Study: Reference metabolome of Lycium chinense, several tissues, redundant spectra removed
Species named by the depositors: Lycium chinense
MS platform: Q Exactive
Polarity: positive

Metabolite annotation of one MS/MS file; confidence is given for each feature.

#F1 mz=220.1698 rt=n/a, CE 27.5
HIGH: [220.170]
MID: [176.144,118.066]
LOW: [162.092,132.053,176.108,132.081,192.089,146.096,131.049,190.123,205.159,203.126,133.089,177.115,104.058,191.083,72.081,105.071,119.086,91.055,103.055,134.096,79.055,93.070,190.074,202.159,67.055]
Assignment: C14H22NO+; most likely C14H21NO as [M+H]+. No structure assigned. Estimated probability 0.94.
Possible structures for C14H21NO [M+H]+ (probability): 4-(4-butylphenyl)morpholine, CCCCc1ccc(N2CCOCC2)cc1 (0.14); 4-[4-(2-methylpropyl)phenyl]morpholine, CC(C)Cc1ccc(N2CCOCC2)cc1 (0.05); 4-[3-(2-methylpropyl)phenyl]morpholine, CC(C)Cc1cccc(N2CCOCC2)c1 (0.04); none of these (0.77)
Peak assignments: m/z 220.170 C14H22NO+ precursor; m/z 190.123 C12H16NO+ (C2H6 lost); m/z 176.144 C12H18N+ (C2H4O lost); m/z 176.108 C11H14NO+ (C3H8 lost); m/z 162.092 C10H12NO+ (C4H10 lost); m/z 146.096 C10H12N+ (C4H10O lost); m/z 132.081 C9H10N+ (C5H12O lost); m/z 118.066 C8H8N+; m/z 72.081 C4H10N+

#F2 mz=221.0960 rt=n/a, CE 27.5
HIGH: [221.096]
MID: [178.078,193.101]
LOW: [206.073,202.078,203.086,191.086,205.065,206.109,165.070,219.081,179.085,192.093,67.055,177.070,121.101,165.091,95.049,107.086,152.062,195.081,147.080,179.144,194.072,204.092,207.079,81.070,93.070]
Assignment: Ion formula C16H13O+; adduct and structure open. Estimated probability 0.99.
Peak assignments: m/z 221.096 C16H13O+ precursor; m/z 206.073 C15H10O+•; m/z 205.065 C15H9O+ (CH4 lost); m/z 203.086 C16H11+ (H2O lost); m/z 202.078 C16H10+•; m/z 193.101 C15H13+ (CO lost); m/z 191.086 C15H11+ (CH2O lost); m/z 179.085 C14H11+ (C2H2O lost); m/z 178.078 C14H10+•; m/z 177.070 C14H9+ (C2H4O lost); m/z 165.070 C13H9+ (C3H4O lost); m/z 67.055 C5H7+

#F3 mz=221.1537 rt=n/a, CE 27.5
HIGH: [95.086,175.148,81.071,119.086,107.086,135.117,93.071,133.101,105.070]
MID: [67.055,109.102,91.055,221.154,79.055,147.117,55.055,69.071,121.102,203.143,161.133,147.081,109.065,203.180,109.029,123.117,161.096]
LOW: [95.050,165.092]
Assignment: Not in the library, but it fragments like FA 18:4 offset by -56.0626 = -C4H8. Ion C14H21O2+, neutral C14H20O2. Likely change: C4H8 fewer (shorter chain). The scaffold is a hypothesis.
Peak assignments: m/z 221.154 C14H21O2+ precursor; m/z 203.143 C14H19O+ (H2O lost); m/z 175.148 C13H19+ (CH2O2 lost); m/z 165.092 C10H13O2+ (C4H8 lost); m/z 161.133 C12H17+ (C2H4O2 lost); m/z 147.117 C11H15+ (C3H6O2 lost); m/z 135.117 C10H15+ (C4H6O2 lost); m/z 133.101 C10H13+ (C4H8O2 lost); m/z 123.117 C9H15+ (C5H6O2 lost); m/z 121.102 C9H13+; m/z 119.086 C9H11+; m/z 109.102 C8H13+; m/z 109.065 C7H9O+; m/z 107.086 C8H11+; m/z 105.070 C8H9+; m/z 95.086 C7H11+; m/z 95.050 C6H7O+; m/z 93.071 C7H9+; m/z 91.055 C7H7+; m/z 81.071 C6H9+; m/z 79.055 C6H7+; m/z 69.071 C5H9+; m/z 67.055 C5H7+; m/z 55.055 C4H7+

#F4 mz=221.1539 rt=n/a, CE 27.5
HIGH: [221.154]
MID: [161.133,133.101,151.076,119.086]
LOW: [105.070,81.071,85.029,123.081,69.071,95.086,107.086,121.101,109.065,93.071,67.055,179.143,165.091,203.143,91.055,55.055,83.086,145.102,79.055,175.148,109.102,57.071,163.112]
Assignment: Ion formula C14H21O2+; adduct and structure open. Estimated probability 0.99.
Peak assignments: m/z 221.154 C14H21O2+ precursor; m/z 203.143 C14H19O+ (H2O lost); m/z 179.143 C12H19O+ (C2H2O lost); m/z 175.148 C13H19+ (CH2O2 lost); m/z 165.091 C10H13O2+ (C4H8 lost); m/z 163.112 C11H15O+ (C3H6O lost); m/z 161.133 C12H17+ (C2H4O2 lost); m/z 151.076 C9H11O2+ (C5H10 lost); m/z 145.102 C11H13+ (C3H8O2 lost); m/z 133.101 C10H13+ (C4H8O2 lost); m/z 123.081 C8H11O+ (C6H10O lost); m/z 121.101 C9H13+; m/z 119.086 C9H11+; m/z 109.102 C8H13+; m/z 109.065 C7H9O+; m/z 107.086 C8H11+; m/z 105.070 C8H9+; m/z 95.086 C7H11+; m/z 93.071 C7H9+; m/z 91.055 C7H7+; m/z 85.029 C4H5O2+; m/z 83.086 C6H11+; m/z 81.071 C6H9+; m/z 79.055 C6H7+; m/z 69.071 C5H9+; m/z 67.055 C5H7+; m/z 57.071 C4H9+; m/z 55.055 C4H7+

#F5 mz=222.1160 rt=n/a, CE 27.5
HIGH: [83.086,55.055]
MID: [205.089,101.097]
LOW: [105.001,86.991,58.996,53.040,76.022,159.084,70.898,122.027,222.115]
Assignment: Ion formula C9H20NO3S+; adduct and structure open. Estimated probability 0.99.
Peak assignments: m/z 222.115 C9H20NO3S+ precursor; m/z 205.089 C9H17O3S+ (NH3 lost); m/z 105.001 C3H5O2S+; m/z 101.097 C6H13O+; m/z 86.991 C3H3OS+; m/z 83.086 C6H11+; m/z 58.996 C2H3S+; m/z 55.055 C4H7+

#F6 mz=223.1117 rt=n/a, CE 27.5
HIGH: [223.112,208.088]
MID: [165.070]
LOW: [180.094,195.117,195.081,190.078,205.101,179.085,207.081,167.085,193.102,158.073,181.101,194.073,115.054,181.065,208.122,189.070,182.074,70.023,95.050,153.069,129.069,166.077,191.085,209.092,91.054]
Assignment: Ion formula C16H15O+; adduct and structure open. Estimated probability 1.00.
Peak assignments: m/z 223.112 C16H15O+ precursor; m/z 208.088 C15H12O+•; m/z 207.081 C15H11O+ (CH4 lost); m/z 205.101 C16H13+ (H2O lost); m/z 195.117 C15H15+ (CO lost); m/z 195.081 C14H11O+ (C2H4 lost); m/z 193.102 C15H13+ (CH2O lost); m/z 190.078 C15H10+•; m/z 181.101 C14H13+ (C2H2O lost); m/z 180.094 C14H12+•; m/z 179.085 C14H11+ (C2H4O lost); m/z 167.085 C13H11+ (C3H4O lost); m/z 165.070 C13H9+ (C3H6O lost)

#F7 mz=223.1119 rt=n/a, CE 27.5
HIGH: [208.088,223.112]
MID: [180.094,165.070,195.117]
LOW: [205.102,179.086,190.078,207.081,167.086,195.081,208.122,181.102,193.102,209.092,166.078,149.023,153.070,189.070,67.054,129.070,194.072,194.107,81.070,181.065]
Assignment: Ion formula C16H15O+; adduct and structure open. Estimated probability 1.00.
Peak assignments: m/z 223.112 C16H15O+ precursor; m/z 208.088 C15H12O+•; m/z 207.081 C15H11O+ (CH4 lost); m/z 205.102 C16H13+ (H2O lost); m/z 195.117 C15H15+ (CO lost); m/z 180.094 C14H12+•; m/z 179.086 C14H11+ (C2H4O lost); m/z 165.070 C13H9+ (C3H6O lost)

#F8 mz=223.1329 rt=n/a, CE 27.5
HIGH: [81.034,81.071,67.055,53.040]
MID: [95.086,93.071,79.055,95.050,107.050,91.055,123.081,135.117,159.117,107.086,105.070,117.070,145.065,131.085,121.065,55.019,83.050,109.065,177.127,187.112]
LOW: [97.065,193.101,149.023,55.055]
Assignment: Ion formula C13H19O3+; adduct and structure open. Estimated probability 1.00.
Peak assignments: m/z 187.112 C13H15O+ (2 H2O lost); m/z 177.127 C12H17O+ (CH2O2 lost); m/z 159.117 C12H15+ (CH2O2 + H2O lost); m/z 145.065 C10H9O+ (C3H10O2 lost); m/z 135.117 C10H15+ (C3H4O3 lost); m/z 131.085 C10H11+ (C3H8O3 lost); m/z 123.081 C8H11O+; m/z 121.065 C8H9O+; m/z 117.070 C9H9+; m/z 109.065 C7H9O+; m/z 107.086 C8H11+; m/z 107.050 C7H7O+; m/z 105.070 C8H9+; m/z 97.065 C6H9O+; m/z 95.086 C7H11+; m/z 95.050 C6H7O+; m/z 93.071 C7H9+; m/z 91.055 C7H7+; m/z 83.050 C5H7O+; m/z 81.071 C6H9+; m/z 81.034 C5H5O+; m/z 79.055 C6H7+; m/z 67.055 C5H7+; m/z 55.055 C4H7+; m/z 55.019 C3H3O+; m/z 53.040 C4H5+

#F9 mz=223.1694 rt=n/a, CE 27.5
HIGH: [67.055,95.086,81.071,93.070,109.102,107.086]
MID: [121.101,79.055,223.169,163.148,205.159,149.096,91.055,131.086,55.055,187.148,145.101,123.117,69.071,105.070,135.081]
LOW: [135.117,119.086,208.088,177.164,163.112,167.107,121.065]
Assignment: Ion formula C14H23O2+; adduct and structure open. Estimated probability 1.00.
Peak assignments: m/z 223.169 C14H23O2+ precursor; m/z 205.159 C14H21O+ (H2O lost); m/z 187.148 C14H19+ (2 H2O lost); m/z 177.164 C13H21+ (CH2O2 lost); m/z 167.107 C10H15O2+ (C4H8 lost); m/z 163.148 C12H19+ (C2H4O2 lost); m/z 163.112 C11H15O+ (C3H8O lost); m/z 149.096 C10H13O+ (C4H10O lost); m/z 145.101 C11H13+ (C3H10O2 lost); m/z 135.117 C10H15+ (C4H8O2 lost); m/z 135.081 C9H11O+ (C5H12O lost); m/z 123.117 C9H15+; m/z 121.101 C9H13+; m/z 121.065 C8H9O+; m/z 119.086 C9H11+; m/z 109.102 C8H13+; m/z 107.086 C8H11+; m/z 105.070 C8H9+; m/z 95.086 C7H11+; m/z 93.070 C7H9+; m/z 91.055 C7H7+; m/z 81.071 C6H9+; m/z 79.055 C6H7+; m/z 69.071 C5H9+; m/z 67.055 C5H7+; m/z 55.055 C4H7+

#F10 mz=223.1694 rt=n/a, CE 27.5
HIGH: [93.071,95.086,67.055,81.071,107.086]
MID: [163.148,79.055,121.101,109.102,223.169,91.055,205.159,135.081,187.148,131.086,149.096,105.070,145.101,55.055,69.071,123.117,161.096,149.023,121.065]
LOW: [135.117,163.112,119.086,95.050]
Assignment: Ion formula C14H23O2+; adduct and structure open. Estimated probability 1.00.
Peak assignments: m/z 223.169 C14H23O2+ precursor; m/z 205.159 C14H21O+ (H2O lost); m/z 187.148 C14H19+ (2 H2O lost); m/z 163.148 C12H19+ (C2H4O2 lost); m/z 163.112 C11H15O+ (C3H8O lost); m/z 161.096 C11H13O+ (C3H10O lost); m/z 149.096 C10H13O+ (C4H10O lost); m/z 145.101 C11H13+ (C3H10O2 lost); m/z 135.117 C10H15+ (C4H8O2 lost); m/z 135.081 C9H11O+ (C5H12O lost); m/z 123.117 C9H15+; m/z 121.101 C9H13+; m/z 121.065 C8H9O+; m/z 119.086 C9H11+; m/z 109.102 C8H13+; m/z 107.086 C8H11+; m/z 105.070 C8H9+; m/z 95.086 C7H11+; m/z 95.050 C6H7O+; m/z 93.071 C7H9+; m/z 91.055 C7H7+; m/z 81.071 C6H9+; m/z 79.055 C6H7+; m/z 69.071 C5H9+; m/z 67.055 C5H7+; m/z 55.055 C4H7+

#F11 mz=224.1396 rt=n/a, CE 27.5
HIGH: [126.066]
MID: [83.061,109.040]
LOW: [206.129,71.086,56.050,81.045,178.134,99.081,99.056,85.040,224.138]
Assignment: C11H18N3O2+; most likely C11H17N3O2 as [M+H]+. No structure assigned. Estimated probability 0.89.
Possible structures for C11H17N3O2 [M+H]+ (probability): CCCCCC(=O)Nc1ccn(C)c(=O)n1 (in silico) (0.11); none of these (0.89)
Peak assignments: m/z 224.138 C11H18N3O2+ precursor; m/z 206.129 C11H16N3O+ (H2O lost); m/z 126.066 C5H8N3O+ (C6H10O lost); m/z 109.040 C5H5N2O+; m/z 83.061 C4H7N2+; m/z 71.086 C5H11+; m/z 56.050 C3H6N+

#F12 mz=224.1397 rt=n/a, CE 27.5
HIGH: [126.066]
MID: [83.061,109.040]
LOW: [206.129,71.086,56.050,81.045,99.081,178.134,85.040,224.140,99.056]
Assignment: C11H18N3O2+; most likely C11H17N3O2 as [M+H]+. No structure assigned. Estimated probability 0.89.
Possible structures for C11H17N3O2 [M+H]+ (probability): CCCCCC(=O)Nc1ccn(C)c(=O)n1 (in silico) (0.11); none of these (0.89)
Peak assignments: m/z 224.140 C11H18N3O2+ precursor; m/z 206.129 C11H16N3O+ (H2O lost); m/z 126.066 C5H8N3O+ (C6H10O lost); m/z 109.040 C5H5N2O+; m/z 83.061 C4H7N2+; m/z 71.086 C5H11+; m/z 56.050 C3H6N+

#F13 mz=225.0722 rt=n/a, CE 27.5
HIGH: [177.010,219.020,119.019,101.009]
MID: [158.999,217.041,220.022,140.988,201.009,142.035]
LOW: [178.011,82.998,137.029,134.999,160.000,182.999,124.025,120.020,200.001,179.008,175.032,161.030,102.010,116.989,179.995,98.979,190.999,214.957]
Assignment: Unknown.

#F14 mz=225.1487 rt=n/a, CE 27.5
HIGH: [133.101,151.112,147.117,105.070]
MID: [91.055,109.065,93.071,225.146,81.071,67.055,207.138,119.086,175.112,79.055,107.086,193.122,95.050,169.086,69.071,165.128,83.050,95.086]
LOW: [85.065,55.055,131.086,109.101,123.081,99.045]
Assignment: C13H21O3+; most likely C13H20O3 as [M+H]+. No structure assigned. Estimated probability 0.94.
Possible structures for C13H20O3 [M+H]+ (probability): Methyl jasmonate, CCC=CCC1C(=O)CCC1CC(=O)OC (0.43); none of these (0.57)
Peak assignments: m/z 207.138 C13H19O2+ (H2O lost); m/z 193.122 C12H17O2+ (CH4O lost); m/z 175.112 C12H15O+ (CH6O2 lost); m/z 169.086 C9H13O3+ (C4H8 lost); m/z 165.128 C11H17O+ (C2H4O2 lost); m/z 151.112 C10H15O+ (C3H6O2 lost); m/z 147.117 C11H15+ (C2H6O3 lost); m/z 133.101 C10H13+ (C3H8O3 lost); m/z 131.086 C10H11+ (C3H10O3 lost); m/z 123.081 C8H11O+; m/z 119.086 C9H11+; m/z 109.101 C8H13+; m/z 109.065 C7H9O+; m/z 107.086 C8H11+; m/z 105.070 C8H9+; m/z 99.045 C5H7O2+; m/z 95.086 C7H11+; m/z 95.050 C6H7O+; m/z 93.071 C7H9+; m/z 91.055 C7H7+; m/z 85.065 C5H9O+; m/z 83.050 C5H7O+; m/z 81.071 C6H9+; m/z 79.055 C6H7+; m/z 69.071 C5H9+; m/z 67.055 C5H7+; m/z 55.055 C4H7+

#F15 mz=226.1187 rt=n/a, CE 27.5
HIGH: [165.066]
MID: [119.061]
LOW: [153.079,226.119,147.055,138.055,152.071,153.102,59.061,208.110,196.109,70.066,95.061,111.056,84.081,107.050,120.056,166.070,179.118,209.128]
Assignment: C10H16N3O3+; most likely C10H15N3O3 as [M+H]+. No structure assigned. Estimated probability 0.70.
Peak assignments: m/z 226.119 C10H16N3O3+ precursor; m/z 165.066 C8H9N2O2+ (C2H7NO lost); m/z 119.061 C7H7N2+

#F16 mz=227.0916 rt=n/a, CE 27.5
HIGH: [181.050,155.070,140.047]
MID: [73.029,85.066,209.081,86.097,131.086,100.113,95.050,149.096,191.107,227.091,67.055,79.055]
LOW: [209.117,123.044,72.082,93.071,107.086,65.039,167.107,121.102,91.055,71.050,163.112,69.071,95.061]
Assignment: Formula only (level 4): C11H14O5, [M+H]+.
Peak assignments: m/z 227.091 C11H15O5+ precursor; m/z 209.081 C11H13O4+ (H2O lost); m/z 181.050 C9H9O4+ (C2H6O lost); m/z 155.070 C8H11O3+ (C3H4O2 lost); m/z 149.096 C10H13O+ (CH2O4 lost); m/z 140.047 C7H8O3+•; m/z 131.086 C10H11+ (CH4O5 lost); m/z 123.044 C7H7O2+; m/z 121.102 C9H13+; m/z 107.086 C8H11+; m/z 95.050 C6H7O+; m/z 93.071 C7H9+; m/z 91.055 C7H7+; m/z 85.066 C5H9O+; m/z 79.055 C6H7+; m/z 73.029 C3H5O2+; m/z 71.050 C4H7O+; m/z 69.071 C5H9+; m/z 67.055 C5H7+; m/z 65.039 C5H5+

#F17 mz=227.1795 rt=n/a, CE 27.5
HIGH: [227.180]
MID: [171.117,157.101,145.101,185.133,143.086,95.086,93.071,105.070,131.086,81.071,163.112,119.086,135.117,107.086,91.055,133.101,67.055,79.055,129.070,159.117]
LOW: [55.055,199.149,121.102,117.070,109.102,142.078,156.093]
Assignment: Ion formula C17H23+; adduct and structure open. Estimated probability 1.00.
Peak assignments: m/z 227.180 C17H23+ precursor; m/z 199.149 C15H19+ (C2H4 lost); m/z 185.133 C14H17+ (C3H6 lost); m/z 171.117 C13H15+ (C4H8 lost); m/z 159.117 C12H15+ (C5H8 lost); m/z 157.101 C12H13+ (C5H10 lost); m/z 156.093 C12H12+•; m/z 145.101 C11H13+ (C6H10 lost); m/z 143.086 C11H11+ (C6H12 lost); m/z 142.078 C11H10+•; m/z 135.117 C10H15+ (C7H8 lost); m/z 133.101 C10H13+ (C7H10 lost); m/z 131.086 C10H11+ (C7H12 lost); m/z 129.070 C10H9+ (C7H14 lost); m/z 121.102 C9H13+; m/z 119.086 C9H11+; m/z 117.070 C9H9+; m/z 109.102 C8H13+; m/z 107.086 C8H11+; m/z 105.070 C8H9+; m/z 95.086 C7H11+; m/z 93.071 C7H9+; m/z 91.055 C7H7+; m/z 81.071 C6H9+; m/z 79.055 C6H7+; m/z 67.055 C5H7+; m/z 55.055 C4H7+

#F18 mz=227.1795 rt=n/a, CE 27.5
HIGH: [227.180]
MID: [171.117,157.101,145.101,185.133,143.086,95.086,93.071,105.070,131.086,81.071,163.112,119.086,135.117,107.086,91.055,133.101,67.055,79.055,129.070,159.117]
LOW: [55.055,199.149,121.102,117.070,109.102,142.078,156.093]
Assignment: Ion formula C17H23+; adduct and structure open. Estimated probability 1.00.
Peak assignments: m/z 227.180 C17H23+ precursor; m/z 199.149 C15H19+ (C2H4 lost); m/z 185.133 C14H17+ (C3H6 lost); m/z 171.117 C13H15+ (C4H8 lost); m/z 159.117 C12H15+ (C5H8 lost); m/z 157.101 C12H13+ (C5H10 lost); m/z 156.093 C12H12+•; m/z 145.101 C11H13+ (C6H10 lost); m/z 143.086 C11H11+ (C6H12 lost); m/z 142.078 C11H10+•; m/z 135.117 C10H15+ (C7H8 lost); m/z 133.101 C10H13+ (C7H10 lost); m/z 131.086 C10H11+ (C7H12 lost); m/z 129.070 C10H9+ (C7H14 lost); m/z 121.102 C9H13+; m/z 119.086 C9H11+; m/z 117.070 C9H9+; m/z 109.102 C8H13+; m/z 107.086 C8H11+; m/z 105.070 C8H9+; m/z 95.086 C7H11+; m/z 93.071 C7H9+; m/z 91.055 C7H7+; m/z 81.071 C6H9+; m/z 79.055 C6H7+; m/z 67.055 C5H7+; m/z 55.055 C4H7+

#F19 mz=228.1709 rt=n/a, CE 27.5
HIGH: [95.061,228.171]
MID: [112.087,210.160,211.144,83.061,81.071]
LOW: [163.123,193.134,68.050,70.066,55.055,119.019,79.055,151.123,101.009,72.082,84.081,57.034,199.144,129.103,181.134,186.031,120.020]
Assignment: C11H22N3O2+; most likely C11H21N3O2 as [M+H]+. No structure assigned. Estimated probability 0.75.
Peak assignments: m/z 228.171 C11H22N3O2+ precursor; m/z 211.144 C11H19N2O2+ (NH3 lost); m/z 210.160 C11H20N3O+ (H2O lost); m/z 193.134 C11H17N2O+ (H2O + NH3 lost); m/z 163.123 C10H15N2+ (CH7NO2 lost); m/z 112.087 C5H10N3+; m/z 95.061 C5H7N2+; m/z 83.061 C4H7N2+; m/z 81.071 C6H9+; m/z 68.050 C4H6N+

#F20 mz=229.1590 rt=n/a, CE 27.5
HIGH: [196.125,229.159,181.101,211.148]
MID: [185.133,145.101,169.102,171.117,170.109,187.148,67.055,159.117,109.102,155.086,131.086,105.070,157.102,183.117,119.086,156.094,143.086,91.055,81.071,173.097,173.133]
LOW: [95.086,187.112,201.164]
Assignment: Ion formula C16H21O+; adduct and structure open. Estimated probability 1.00.
Peak assignments: m/z 229.159 C16H21O+ precursor; m/z 211.148 C16H19+ (H2O lost); m/z 201.164 C15H21+ (CO lost); m/z 196.125 C15H16+•; m/z 187.148 C14H19+ (C2H2O lost); m/z 187.112 C13H15O+ (C3H6 lost); m/z 185.133 C14H17+ (C2H4O lost); m/z 183.117 C14H15+ (C2H6O lost); m/z 181.101 C14H13+ (C2H8O lost); m/z 173.133 C13H17+ (C3H4O lost); m/z 173.097 C12H13O+ (C4H8 lost); m/z 171.117 C13H15+ (C3H6O lost); m/z 170.109 C13H14+•; m/z 169.102 C13H13+ (C3H8O lost); m/z 159.117 C12H15+ (C4H6O lost); m/z 157.102 C12H13+ (C4H8O lost); m/z 156.094 C12H12+•; m/z 155.086 C12H11+ (C4H10O lost); m/z 145.101 C11H13+ (C5H8O lost); m/z 143.086 C11H11+ (C5H10O lost); m/z 131.086 C10H11+ (C6H10O lost); m/z 119.086 C9H11+; m/z 109.102 C8H13+; m/z 105.070 C8H9+; m/z 95.086 C7H11+; m/z 91.055 C7H7+; m/z 81.071 C6H9+; m/z 67.055 C5H7+
